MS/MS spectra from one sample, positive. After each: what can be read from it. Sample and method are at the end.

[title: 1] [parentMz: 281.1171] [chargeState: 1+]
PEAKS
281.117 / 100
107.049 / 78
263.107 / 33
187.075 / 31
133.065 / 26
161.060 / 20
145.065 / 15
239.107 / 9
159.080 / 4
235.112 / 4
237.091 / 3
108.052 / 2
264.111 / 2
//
Ion formula C18H17O3+; adduct and structure open. (p = 1.00). tR 3.2 min.
Assigned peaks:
m/z 107.049 C7H7O+
m/z 133.065 C9H9O+
m/z 145.065 C10H9O+
m/z 159.080 C11H11O+
m/z 161.060 C10H9O2+
m/z 187.075 C12H11O2+ loss of C6H6O
m/z 235.112 C17H15O+ loss of CH2O2
m/z 239.107 C16H15O2+ loss of C2H2O
m/z 263.107 C18H15O2+ loss of H2O
m/z 281.117 C18H17O3+ (precursor)

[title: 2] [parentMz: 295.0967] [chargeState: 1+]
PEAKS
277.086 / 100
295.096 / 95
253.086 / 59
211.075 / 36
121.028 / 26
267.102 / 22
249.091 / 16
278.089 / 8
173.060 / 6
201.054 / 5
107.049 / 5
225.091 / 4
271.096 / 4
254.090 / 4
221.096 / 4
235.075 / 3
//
Ion formula C18H15O4+; adduct and structure open. (p = 1.00). tR 3.1 min.
Assigned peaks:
m/z 107.049 C7H7O+
m/z 121.028 C7H5O2+
m/z 173.060 C11H9O2+
m/z 201.054 C12H9O3+ loss of C6H6O
m/z 211.075 C14H11O2+ loss of C4H4O2
m/z 225.091 C15H13O2+ loss of C3H2O2
m/z 249.091 C17H13O2+ loss of CH2O2
m/z 253.086 C16H13O3+ loss of C2H2O
m/z 267.102 C17H15O3+ loss of CO
m/z 277.086 C18H13O3+ loss of H2O
m/z 295.096 C18H15O4+ (precursor)

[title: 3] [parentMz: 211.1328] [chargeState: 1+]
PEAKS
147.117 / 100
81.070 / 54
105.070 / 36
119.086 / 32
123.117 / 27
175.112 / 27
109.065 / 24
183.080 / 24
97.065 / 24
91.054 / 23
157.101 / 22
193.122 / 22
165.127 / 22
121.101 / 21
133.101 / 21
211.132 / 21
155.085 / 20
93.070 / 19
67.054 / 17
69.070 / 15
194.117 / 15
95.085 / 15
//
Ion formula C12H19O3+; adduct and structure open. (p = 1.00). tR 3.3 min.
Assigned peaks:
m/z 67.054 C5H7+
m/z 69.070 C5H9+
m/z 81.070 C6H9+
m/z 91.054 C7H7+
m/z 93.070 C7H9+
m/z 95.085 C7H11+
m/z 97.065 C6H9O+
m/z 105.070 C8H9+
m/z 109.065 C7H9O+
m/z 119.086 C9H11+ loss of C3H8O3
m/z 121.101 C9H13+ loss of C3H6O3
m/z 123.117 C9H15+ loss of C3H4O3
m/z 133.101 C10H13+ loss of C2H6O3
m/z 147.117 C11H15+ loss of CH2O2 + H2O
m/z 157.101 C12H13+ loss of 3 H2O
m/z 165.127 C11H17O+ loss of CH2O2
m/z 175.112 C12H15O+ loss of 2 H2O
m/z 193.122 C12H17O2+ loss of H2O
m/z 211.132 C12H19O3+ (precursor)

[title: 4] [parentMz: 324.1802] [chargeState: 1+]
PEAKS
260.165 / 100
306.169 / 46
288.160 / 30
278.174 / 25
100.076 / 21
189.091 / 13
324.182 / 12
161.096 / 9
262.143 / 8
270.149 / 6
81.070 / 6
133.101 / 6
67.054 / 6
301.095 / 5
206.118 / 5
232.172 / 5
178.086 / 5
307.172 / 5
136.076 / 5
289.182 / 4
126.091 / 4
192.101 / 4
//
Ion formula C17H26NO5+; adduct and structure open. (p = 1.00). tR 3.5 min.
Assigned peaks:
m/z 67.054 C5H7+
m/z 81.070 C6H9+
m/z 100.076 C5H10NO+
m/z 126.091 C7H12NO+
m/z 133.101 C10H13+
m/z 136.076 C8H10NO+
m/z 161.096 C11H13O+
m/z 178.086 C10H12NO2+
m/z 189.091 C12H13O2+
m/z 206.118 C12H16NO2+
m/z 260.165 C16H22NO2+ loss of CH2O2 + H2O
m/z 262.143 C15H20NO3+ loss of C2H6O2
m/z 270.149 C17H20NO2+ loss of 3 H2O
m/z 278.174 C16H24NO3+ loss of CH2O2
m/z 288.160 C17H22NO3+ loss of 2 H2O
m/z 306.169 C17H24NO4+ loss of H2O
m/z 324.182 C17H26NO5+ (precursor)

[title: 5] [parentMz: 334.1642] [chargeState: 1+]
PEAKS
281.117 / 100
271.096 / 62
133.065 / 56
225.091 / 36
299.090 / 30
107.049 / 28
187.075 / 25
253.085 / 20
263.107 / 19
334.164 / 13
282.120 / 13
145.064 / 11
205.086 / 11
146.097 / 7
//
C18H24NO5+; most likely C18H20O5 as [M+NH4]+. No structure assigned. (p = 0.99). tR 3.2 min.
Assigned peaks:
m/z 107.049 C7H7O+
m/z 133.065 C9H9O+
m/z 145.064 C10H9O+
m/z 187.075 C12H11O2+
m/z 205.086 C12H13O3+
m/z 225.091 C15H13O2+
m/z 253.085 C16H13O3+ loss of C2H11NO2
m/z 263.107 C18H15O2+ loss of H9NO3
m/z 271.096 C16H15O4+ loss of C2H9NO
m/z 281.117 C18H17O3+ loss of 2 H2O + NH3
m/z 334.164 C18H24NO5+ (precursor)

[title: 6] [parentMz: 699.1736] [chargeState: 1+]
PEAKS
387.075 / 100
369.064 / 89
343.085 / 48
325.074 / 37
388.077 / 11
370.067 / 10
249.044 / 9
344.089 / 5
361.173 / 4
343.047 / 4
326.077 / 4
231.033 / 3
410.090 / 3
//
Unknown. tR 3.4 min.

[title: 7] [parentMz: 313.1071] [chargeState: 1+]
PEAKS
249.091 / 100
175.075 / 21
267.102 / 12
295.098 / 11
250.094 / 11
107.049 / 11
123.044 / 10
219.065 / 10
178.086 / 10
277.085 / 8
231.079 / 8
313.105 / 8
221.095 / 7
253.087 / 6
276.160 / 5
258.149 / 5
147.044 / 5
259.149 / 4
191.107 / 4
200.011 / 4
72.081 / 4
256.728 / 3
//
C18H17O5+; most likely C18H16O5 as [M+H]+. No structure assigned. (p = 0.93). tR 3.3 min.
Assigned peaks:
m/z 107.049 C7H7O+
m/z 123.044 C7H7O2+
m/z 147.044 C9H7O2+
m/z 175.075 C11H11O2+
m/z 219.065 C12H11O4+ loss of C6H6O
m/z 249.091 C17H13O2+ loss of CH2O2 + H2O
m/z 253.087 C16H13O3+ loss of C2H4O2
m/z 267.102 C17H15O3+ loss of CH2O2
m/z 277.085 C18H13O3+ loss of 2 H2O
m/z 313.105 C18H17O5+ (precursor)

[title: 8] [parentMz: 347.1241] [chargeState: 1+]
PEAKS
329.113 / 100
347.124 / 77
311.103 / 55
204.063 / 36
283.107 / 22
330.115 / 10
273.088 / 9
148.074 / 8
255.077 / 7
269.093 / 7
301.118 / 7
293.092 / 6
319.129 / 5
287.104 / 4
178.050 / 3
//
C17H19N2O6+; most likely C17H18N2O6 as [M+H]+. No structure assigned. (p = 0.90). tR 3.1 min.
Assigned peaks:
m/z 255.077 C14H11N2O3+ loss of C3H8O3
m/z 273.088 C14H13N2O4+ loss of C3H6O2
m/z 283.107 C16H15N2O3+ loss of CH2O2 + H2O
m/z 293.092 C17H13N2O3+ loss of 3 H2O
m/z 301.118 C16H17N2O4+ loss of CH2O2
m/z 311.103 C17H15N2O4+ loss of 2 H2O
m/z 319.129 C16H19N2O5+ loss of CO
m/z 329.113 C17H17N2O5+ loss of H2O
m/z 347.124 C17H19N2O6+ (precursor)
Candidates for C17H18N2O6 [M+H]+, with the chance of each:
O=Cc1cc(CCC(=O)O)c(Cc2[nH]c(C=O)cc2CCC(=O)O)[nH]1 (21%)
not listed (79%)

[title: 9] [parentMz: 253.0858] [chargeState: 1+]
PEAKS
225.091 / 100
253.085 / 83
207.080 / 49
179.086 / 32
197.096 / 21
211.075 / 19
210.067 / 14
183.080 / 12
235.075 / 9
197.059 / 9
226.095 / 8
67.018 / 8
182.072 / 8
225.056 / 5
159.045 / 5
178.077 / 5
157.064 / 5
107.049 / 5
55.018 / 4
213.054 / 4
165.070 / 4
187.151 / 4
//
Ion formula C16H13O3+; adduct and structure open. (p = 1.00) May be an in-source fragment of scan 5. tR 3.2 min.
Assigned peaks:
m/z 55.018 C3H3O+
m/z 67.018 C4H3O+
m/z 107.049 C7H7O+
m/z 157.064 C11H9O+ loss of C5H4O2
m/z 159.045 C10H7O2+ loss of C6H6O
m/z 179.086 C14H11+ loss of C2H2O3
m/z 183.080 C13H11O+ loss of C3H2O2
m/z 197.059 C13H9O2+ loss of C3H4O
m/z 197.096 C14H13O+ loss of C2O2
m/z 207.080 C15H11O+ loss of CH2O2
m/z 210.067 C14H10O2+•
m/z 211.075 C14H11O2+ loss of C2H2O
m/z 213.054 C13H9O3+ loss of C3H4
m/z 225.091 C15H13O2+ loss of CO
m/z 235.075 C16H11O2+ loss of H2O
m/z 253.085 C16H13O3+ (precursor)

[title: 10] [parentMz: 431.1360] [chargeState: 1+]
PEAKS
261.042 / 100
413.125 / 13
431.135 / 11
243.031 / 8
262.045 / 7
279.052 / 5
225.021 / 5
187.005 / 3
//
No confident match or formula. tR 3.2 min.

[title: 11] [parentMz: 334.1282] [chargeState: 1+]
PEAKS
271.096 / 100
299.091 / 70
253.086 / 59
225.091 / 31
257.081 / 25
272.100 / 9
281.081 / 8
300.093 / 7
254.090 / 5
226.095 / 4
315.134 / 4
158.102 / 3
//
C17H20NO6+; most likely C17H16O6 as [M+NH4]+. No structure assigned. (p = 0.98). tR 3.2 min.
Assigned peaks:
m/z 225.091 C15H13O2+
m/z 253.086 C16H13O3+ loss of CH7NO3
m/z 257.081 C15H13O4+ loss of C2H7NO2
m/z 271.096 C16H15O4+ loss of CH5NO2
m/z 281.081 C17H13O4+ loss of 2 H2O + NH3
m/z 299.091 C17H15O5+ loss of H2O + NH3
Candidates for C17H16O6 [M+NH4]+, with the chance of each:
O=C(O)Cc1cc(Cc2ccc(O)c(CC(=O)O)c2)ccc1O (20%)
O=C(O)CCc1ccc(O)c(-c2cc(CC(=O)O)ccc2O)c1 (in silico) (4%)
not listed (76%)

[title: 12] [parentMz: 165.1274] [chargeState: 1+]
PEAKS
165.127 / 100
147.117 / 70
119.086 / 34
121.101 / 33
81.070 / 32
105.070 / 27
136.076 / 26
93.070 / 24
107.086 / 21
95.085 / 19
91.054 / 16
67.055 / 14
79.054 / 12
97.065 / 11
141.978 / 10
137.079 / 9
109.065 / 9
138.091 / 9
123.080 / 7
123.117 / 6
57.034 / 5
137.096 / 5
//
Ion formula C11H17O+; adduct and structure open. (p = 1.00). tR 3.3 min.
Assigned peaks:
m/z 57.034 C3H5O+
m/z 67.055 C5H7+ loss of C6H10O
m/z 79.054 C6H7+ loss of C5H10O
m/z 81.070 C6H9+ loss of C5H8O
m/z 91.054 C7H7+ loss of C4H10O
m/z 93.070 C7H9+ loss of C4H8O
m/z 95.085 C7H11+ loss of C4H6O
m/z 97.065 C6H9O+ loss of C5H8
m/z 105.070 C8H9+ loss of C3H8O
m/z 107.086 C8H11+ loss of C3H6O
m/z 109.065 C7H9O+ loss of C4H8
m/z 119.086 C9H11+ loss of C2H6O
m/z 121.101 C9H13+ loss of C2H4O
m/z 123.080 C8H11O+ loss of C3H6
m/z 123.117 C9H15+ loss of C2H2O
m/z 137.096 C9H13O+ loss of C2H4
m/z 147.117 C11H15+ loss of H2O
m/z 165.127 C11H17O+ (precursor)

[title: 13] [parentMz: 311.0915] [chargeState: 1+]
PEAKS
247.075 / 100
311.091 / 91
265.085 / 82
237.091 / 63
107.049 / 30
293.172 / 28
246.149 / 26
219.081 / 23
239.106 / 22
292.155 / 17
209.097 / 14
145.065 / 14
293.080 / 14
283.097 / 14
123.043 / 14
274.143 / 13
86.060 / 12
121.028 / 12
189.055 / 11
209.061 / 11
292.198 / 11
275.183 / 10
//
Ion formula C18H15O5+; adduct and structure open. (p = 1.00). tR 3.3 min.
Assigned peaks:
m/z 107.049 C7H7O+
m/z 121.028 C7H5O2+
m/z 123.043 C7H7O2+
m/z 145.065 C10H9O+
m/z 189.055 C11H9O3+
m/z 209.061 C14H9O2+
m/z 209.097 C15H13O+
m/z 219.081 C16H11O+ loss of C2H4O4
m/z 237.091 C16H13O2+ loss of C2H2O3
m/z 239.106 C16H15O2+ loss of C2O3
m/z 247.075 C17H11O2+ loss of CH2O2 + H2O
m/z 265.085 C17H13O3+ loss of CH2O2
m/z 283.097 C17H15O4+ loss of CO
m/z 311.091 C18H15O5+ (precursor)

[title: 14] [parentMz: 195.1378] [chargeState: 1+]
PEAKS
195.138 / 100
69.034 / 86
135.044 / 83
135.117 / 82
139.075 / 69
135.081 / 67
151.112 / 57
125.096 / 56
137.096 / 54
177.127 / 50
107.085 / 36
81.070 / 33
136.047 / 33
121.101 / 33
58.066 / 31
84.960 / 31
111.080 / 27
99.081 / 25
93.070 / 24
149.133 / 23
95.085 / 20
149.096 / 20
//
C12H19O2+; most likely C12H18O2 as [M+H]+. No structure assigned. (p = 0.93). tR 3.2 min.
Assigned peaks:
m/z 69.034 C4H5O+
m/z 81.070 C6H9+
m/z 93.070 C7H9+
m/z 95.085 C7H11+
m/z 99.081 C6H11O+ loss of C6H8O
m/z 107.085 C8H11+ loss of C4H8O2
m/z 111.080 C7H11O+ loss of C5H8O
m/z 121.101 C9H13+ loss of C3H6O2
m/z 125.096 C8H13O+ loss of C4H6O
m/z 135.081 C9H11O+ loss of C3H8O
m/z 135.117 C10H15+ loss of C2H4O2
m/z 137.096 C9H13O+ loss of C3H6O
m/z 139.075 C8H11O2+ loss of C4H8
m/z 149.096 C10H13O+ loss of C2H6O
m/z 149.133 C11H17+ loss of CH2O2
m/z 151.112 C10H15O+ loss of C2H4O
m/z 177.127 C12H17O+ loss of H2O
m/z 195.138 C12H19O2+ (precursor)

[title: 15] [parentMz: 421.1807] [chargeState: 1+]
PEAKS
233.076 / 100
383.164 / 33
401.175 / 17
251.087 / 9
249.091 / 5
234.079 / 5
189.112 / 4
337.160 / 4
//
Not annotated. tR 3.2 min.

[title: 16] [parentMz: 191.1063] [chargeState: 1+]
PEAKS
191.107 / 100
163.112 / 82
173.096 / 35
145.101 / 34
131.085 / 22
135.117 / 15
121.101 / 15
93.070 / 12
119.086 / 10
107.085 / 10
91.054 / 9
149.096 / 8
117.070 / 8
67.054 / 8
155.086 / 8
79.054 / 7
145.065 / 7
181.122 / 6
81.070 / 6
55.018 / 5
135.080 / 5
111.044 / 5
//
Ion formula C12H15O2+; adduct and structure open. (p = 1.00). tR 3.5 min.
Assigned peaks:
m/z 55.018 C3H3O+
m/z 67.054 C5H7+
m/z 79.054 C6H7+
m/z 81.070 C6H9+
m/z 91.054 C7H7+
m/z 93.070 C7H9+ loss of C5H6O2
m/z 107.085 C8H11+ loss of C4H4O2
m/z 111.044 C6H7O2+ loss of C6H8
m/z 117.070 C9H9+ loss of C3H6O2
m/z 119.086 C9H11+ loss of C3H4O2
m/z 121.101 C9H13+ loss of C3H2O2
m/z 131.085 C10H11+ loss of C2H4O2
m/z 135.080 C9H11O+ loss of C3H4O
m/z 135.117 C10H15+ loss of C2O2
m/z 145.065 C10H9O+ loss of C2H6O
m/z 145.101 C11H13+ loss of CH2O2
m/z 149.096 C10H13O+ loss of C2H2O
m/z 155.086 C12H11+ loss of 2 H2O
m/z 163.112 C11H15O+ loss of CO
m/z 173.096 C12H13O+ loss of H2O
m/z 191.107 C12H15O2+ (precursor)

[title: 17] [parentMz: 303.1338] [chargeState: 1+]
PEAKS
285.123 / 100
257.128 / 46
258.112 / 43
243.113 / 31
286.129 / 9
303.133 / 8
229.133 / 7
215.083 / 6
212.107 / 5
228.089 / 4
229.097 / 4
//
C16H19N2O4+; most likely C16H18N2O4 as [M+H]+. No structure assigned. (p = 0.95). tR 3.2 min.
Assigned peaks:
m/z 212.107 C14H14NO+ loss of C2H5NO3
m/z 229.097 C13H13N2O2+ loss of C3H6O2
m/z 229.133 C14H17N2O+ loss of C2H2O3
m/z 243.113 C14H15N2O2+ loss of C2H4O2
m/z 257.128 C15H17N2O2+ loss of CH2O2
m/z 258.112 C15H16NO3+ loss of CH3NO
m/z 285.123 C16H17N2O3+ loss of H2O
m/z 303.133 C16H19N2O4+ (precursor)
Candidates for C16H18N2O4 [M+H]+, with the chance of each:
C=CC1=C(C)C(=CC2=C(C)C(CCC(=O)O)C(=O)N2)NC1=O (38%)
C=CC1=C(C)C(=O)NC1=CC1=C(C)C(CCC(=O)O)C(=O)N1 (35%)
not listed (27%)

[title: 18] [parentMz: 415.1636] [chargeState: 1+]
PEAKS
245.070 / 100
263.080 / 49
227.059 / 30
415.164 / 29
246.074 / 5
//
Unknown. tR 3.2 min.

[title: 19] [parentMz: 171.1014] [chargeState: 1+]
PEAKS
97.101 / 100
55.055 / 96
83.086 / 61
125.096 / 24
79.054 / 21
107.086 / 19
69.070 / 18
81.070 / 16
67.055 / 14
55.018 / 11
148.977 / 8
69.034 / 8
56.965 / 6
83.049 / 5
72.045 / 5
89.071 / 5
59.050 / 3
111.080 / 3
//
Ion formula C9H15O3+; adduct and structure open. (p = 1.00). tR 3.2 min.
Assigned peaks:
m/z 55.018 C3H3O+
m/z 55.055 C4H7+
m/z 67.055 C5H7+
m/z 69.034 C4H5O+
m/z 69.070 C5H9+
m/z 79.054 C6H7+ loss of C3H8O3
m/z 81.070 C6H9+ loss of C3H6O3
m/z 83.049 C5H7O+ loss of C4H8O2
m/z 83.086 C6H11+ loss of C3H4O3
m/z 97.101 C7H13+ loss of C2H2O3
m/z 107.086 C8H11+ loss of CH2O2 + H2O
m/z 125.096 C8H13O+ loss of CH2O2

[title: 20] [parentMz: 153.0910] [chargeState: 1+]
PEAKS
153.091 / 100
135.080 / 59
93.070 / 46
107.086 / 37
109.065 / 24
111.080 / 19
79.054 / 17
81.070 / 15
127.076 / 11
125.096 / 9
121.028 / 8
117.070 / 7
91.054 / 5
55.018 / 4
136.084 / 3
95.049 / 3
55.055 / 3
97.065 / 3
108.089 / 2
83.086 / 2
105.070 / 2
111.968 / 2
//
Ion formula C9H13O2+; adduct and structure open. (p = 1.00). tR 3.1 min.
Assigned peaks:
m/z 55.018 C3H3O+ loss of C6H10O
m/z 55.055 C4H7+ loss of C5H6O2
m/z 79.054 C6H7+ loss of C3H6O2
m/z 81.070 C6H9+ loss of C3H4O2
m/z 91.054 C7H7+ loss of C2H6O2
m/z 93.070 C7H9+ loss of C2H4O2
m/z 95.049 C6H7O+ loss of C3H6O
m/z 97.065 C6H9O+ loss of C3H4O
m/z 107.086 C8H11+ loss of CH2O2
m/z 109.065 C7H9O+ loss of C2H4O
m/z 111.080 C7H11O+ loss of C2H2O
m/z 117.070 C9H9+ loss of 2 H2O
m/z 125.096 C8H13O+ loss of CO
m/z 127.076 C7H11O2+ loss of C2H2
m/z 135.080 C9H11O+ loss of H2O
m/z 153.091 C9H13O2+ (precursor)

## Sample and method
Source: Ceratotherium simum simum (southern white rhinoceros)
Acquired on: Q Exactive
Preparation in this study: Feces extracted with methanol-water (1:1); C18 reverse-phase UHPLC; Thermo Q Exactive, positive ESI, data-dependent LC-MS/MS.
This injection: latitude and longitude as deposited: 32.88 N, 117.23 W; setting: zoo; method: C18 reverse phase, positive ESI, Q Exactive; health: healthy; sex: female; extract: methanol-water (1:1); material: feces
Project: SD Zoo - Rhino fecal samples 2019
Accession: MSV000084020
